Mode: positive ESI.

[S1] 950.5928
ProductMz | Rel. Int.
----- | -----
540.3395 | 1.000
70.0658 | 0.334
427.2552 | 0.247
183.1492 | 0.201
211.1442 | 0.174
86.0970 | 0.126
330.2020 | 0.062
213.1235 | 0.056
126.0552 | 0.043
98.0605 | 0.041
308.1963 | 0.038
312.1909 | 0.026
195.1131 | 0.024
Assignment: No confident match or formula. Energy setting: 30.

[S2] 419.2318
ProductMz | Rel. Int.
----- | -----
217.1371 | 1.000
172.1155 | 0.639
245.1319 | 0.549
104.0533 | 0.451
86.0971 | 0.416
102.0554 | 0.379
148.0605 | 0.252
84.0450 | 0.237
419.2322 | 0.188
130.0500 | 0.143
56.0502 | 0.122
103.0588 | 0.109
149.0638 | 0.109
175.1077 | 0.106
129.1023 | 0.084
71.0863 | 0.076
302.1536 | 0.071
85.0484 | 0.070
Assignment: Ion C18H35N4O5S+, likely [M+H]+ of C18H34N4O5S; structure open. Likely class: Polypeptides. Estimated probability 0.96. Energy setting: 30.
Chance of each structure for C18H34N4O5S [M+H]+: CSCCC(N)C(=O)NC(CC(C)C)C(=O)NCC(=O)NC(C(=O)O)C(C)C (in silico), p=0.07; CCC(C)C(NC(=O)C(N)CCSC)C(=O)NCC(=O)NC(C(=O)O)C(C)C (in silico), p=0.05; none of these, p=0.88
Peaks: 56.0502 = C3H6N+; 71.0863 = C5H11+; 84.0450 = C4H6NO+; 86.0971 = C5H12N+; 102.0554 = C4H8NO2+; 104.0533 = C4H10NS+; 129.1023 = C6H13N2O+; 130.0500 = C5H8NO3+; 148.0605 = C5H10NO4+; 172.1155 = C9H18NS+; 175.1077 = C7H15N2O3+; 217.1371 = C10H21N2OS+; 245.1319 = C11H21N2O2S+; 302.1536 = C13H24N3O3S+; 419.2322 = precursor

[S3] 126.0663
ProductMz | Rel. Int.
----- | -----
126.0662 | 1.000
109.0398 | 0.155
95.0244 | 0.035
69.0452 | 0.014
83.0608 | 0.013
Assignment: Ion C5H8N3O+, likely [M+H]+ of C5H7N3O; structure open. Likely class: Diazines. Estimated probability 1.00. Energy setting: 30.
Chance of each structure for C5H7N3O [M+H]+: 3-Methylcytosine, Cn1c(N)ccnc1=O, p=0.30; 2-methoxypyrimidin-4-amine, COc1nccc(N)n1, p=0.04; none of these, p=0.66
Peaks: 69.0452 = C3H5N2+; 83.0608 = C4H7N2+; 95.0244 = C4H3N2O+; 109.0398 = C5H5N2O+; 126.0662 = precursor
